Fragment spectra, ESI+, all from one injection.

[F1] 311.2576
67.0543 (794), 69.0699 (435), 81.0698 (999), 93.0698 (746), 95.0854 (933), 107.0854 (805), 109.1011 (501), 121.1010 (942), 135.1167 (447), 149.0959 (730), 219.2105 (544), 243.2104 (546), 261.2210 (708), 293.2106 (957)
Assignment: The ion is C19H35O3+. Retention time: 388 s.
Peak assignments: m/z 67.0543 C5H7+; m/z 69.0699 C5H9+; m/z 81.0698 C6H9+; m/z 93.0698 C7H9+; m/z 95.0854 C7H11+; m/z 107.0854 C8H11+; m/z 109.1011 C8H13+; m/z 135.1167 C10H15+; m/z 149.0959 C10H13O+; m/z 219.2105 C16H27+; m/z 243.2104 C18H27+; m/z 261.2210 C18H29O+

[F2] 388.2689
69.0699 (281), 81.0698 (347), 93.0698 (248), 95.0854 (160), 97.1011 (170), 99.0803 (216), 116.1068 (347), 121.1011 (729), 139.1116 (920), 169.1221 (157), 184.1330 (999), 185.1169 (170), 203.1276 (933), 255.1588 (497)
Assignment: The ion is C20H38NO6+. Retention time: 388 s.
Peak assignments: m/z 69.0699 C5H9+; m/z 81.0698 C6H9+; m/z 93.0698 C7H9+; m/z 95.0854 C7H11+; m/z 97.1011 C7H13+; m/z 99.0803 C6H11O+; m/z 139.1116 C9H15O+; m/z 169.1221 C10H17O2+; m/z 184.1330 C10H18NO2+; m/z 185.1169 C10H17O3+; m/z 203.1276 C10H19O4+; m/z 255.1588 C14H23O4+

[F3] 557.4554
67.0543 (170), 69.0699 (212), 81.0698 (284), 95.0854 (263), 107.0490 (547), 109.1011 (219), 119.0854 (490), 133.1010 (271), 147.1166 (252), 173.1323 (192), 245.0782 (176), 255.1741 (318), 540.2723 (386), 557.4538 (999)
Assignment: The ion is C36H61O4+. Retention time: 392 s.
Peak assignments: m/z 67.0543 C5H7+; m/z 69.0699 C5H9+; m/z 81.0698 C6H9+; m/z 95.0854 C7H11+; m/z 107.0490 C7H7O+; m/z 109.1011 C8H13+; m/z 119.0854 C9H11+; m/z 133.1010 C10H13+; m/z 147.1166 C11H15+; m/z 173.1323 C13H17+; m/z 255.1741 C18H23O+; m/z 557.4538 C36H61O4+ precursor

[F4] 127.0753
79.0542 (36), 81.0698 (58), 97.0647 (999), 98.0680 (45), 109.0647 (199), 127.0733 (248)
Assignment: The ion is C7H11O2+. Retention time: 389 s.
Peak assignments: m/z 81.0698 C6H9+; m/z 97.0647 C6H9O+; m/z 109.0647 C7H9O+

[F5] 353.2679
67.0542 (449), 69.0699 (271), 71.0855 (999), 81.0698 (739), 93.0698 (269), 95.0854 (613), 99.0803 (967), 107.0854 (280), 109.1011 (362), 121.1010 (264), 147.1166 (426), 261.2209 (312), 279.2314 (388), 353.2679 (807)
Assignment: The ion is C21H37O4+. Retention time: 388 s.
Peak assignments: m/z 67.0542 C5H7+; m/z 69.0699 C5H9+; m/z 71.0855 C5H11+; m/z 81.0698 C6H9+; m/z 93.0698 C7H9+; m/z 95.0854 C7H11+; m/z 99.0803 C6H11O+; m/z 107.0854 C8H11+; m/z 109.1011 C8H13+; m/z 147.1166 C11H15+; m/z 261.2209 C18H29O+; m/z 279.2314 C18H31O2+; m/z 353.2679 C21H37O4+ precursor

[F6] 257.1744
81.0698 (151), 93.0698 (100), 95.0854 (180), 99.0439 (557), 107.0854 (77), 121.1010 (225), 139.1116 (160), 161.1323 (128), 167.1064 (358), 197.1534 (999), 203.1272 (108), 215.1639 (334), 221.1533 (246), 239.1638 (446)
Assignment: The ion is C14H25O4+. Retention time: 396 s.
Peak assignments: m/z 81.0698 C6H9+; m/z 93.0698 C7H9+; m/z 95.0854 C7H11+; m/z 99.0439 C5H7O2+; m/z 107.0854 C8H11+; m/z 139.1116 C9H15O+; m/z 161.1323 C12H17+; m/z 167.1064 C10H15O2+; m/z 197.1534 C12H21O2+; m/z 203.1272 C10H19O4+; m/z 215.1639 C12H23O3+; m/z 221.1533 C14H21O2+; m/z 239.1638 C14H23O3+

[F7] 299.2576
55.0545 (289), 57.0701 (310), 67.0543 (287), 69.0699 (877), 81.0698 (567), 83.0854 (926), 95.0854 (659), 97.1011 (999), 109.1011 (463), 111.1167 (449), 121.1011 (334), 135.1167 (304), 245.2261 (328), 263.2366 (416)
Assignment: The ion is C18H35O3+. Retention time: 398 s.
Peak assignments: m/z 55.0545 C4H7+; m/z 57.0701 C4H9+; m/z 67.0543 C5H7+; m/z 69.0699 C5H9+; m/z 81.0698 C6H9+; m/z 83.0854 C6H11+; m/z 95.0854 C7H11+; m/z 97.1011 C7H13+; m/z 109.1011 C8H13+; m/z 111.1167 C8H15+; m/z 135.1167 C10H15+; m/z 245.2261 C18H29+; m/z 263.2366 C18H31O+

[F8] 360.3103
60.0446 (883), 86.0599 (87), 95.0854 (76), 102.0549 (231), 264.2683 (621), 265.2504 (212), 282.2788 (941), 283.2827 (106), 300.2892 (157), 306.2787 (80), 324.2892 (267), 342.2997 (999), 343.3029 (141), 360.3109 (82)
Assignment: Lipid Cer 20:0;O3 (C20H41NO4, [M+H]+), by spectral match. Sum composition; the individual chains are not resolved. Class: ceramide. Retention time: 394 s.
Peak assignments: m/z 60.0446 C2H6NO+; m/z 86.0599 C4H8NO+; m/z 95.0854 C7H11+; m/z 102.0549 C4H8NO2+; m/z 264.2683 C18H34N+; m/z 282.2788 C18H36NO+; m/z 300.2892 C18H38NO2+; m/z 306.2787 C20H36NO+; m/z 324.2892 C20H38NO2+; m/z 342.2997 C20H40NO3+; m/z 360.3109 C20H42NO4+ precursor

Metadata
Species: Alternaria
Acquired on: Q Exactive
Time: 3 weeks
Material: fungal culture extract
Extract: ethyl acetate
Method: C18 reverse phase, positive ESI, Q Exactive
Data set: Chemical and Genetic Fungal Diversity
MassIVE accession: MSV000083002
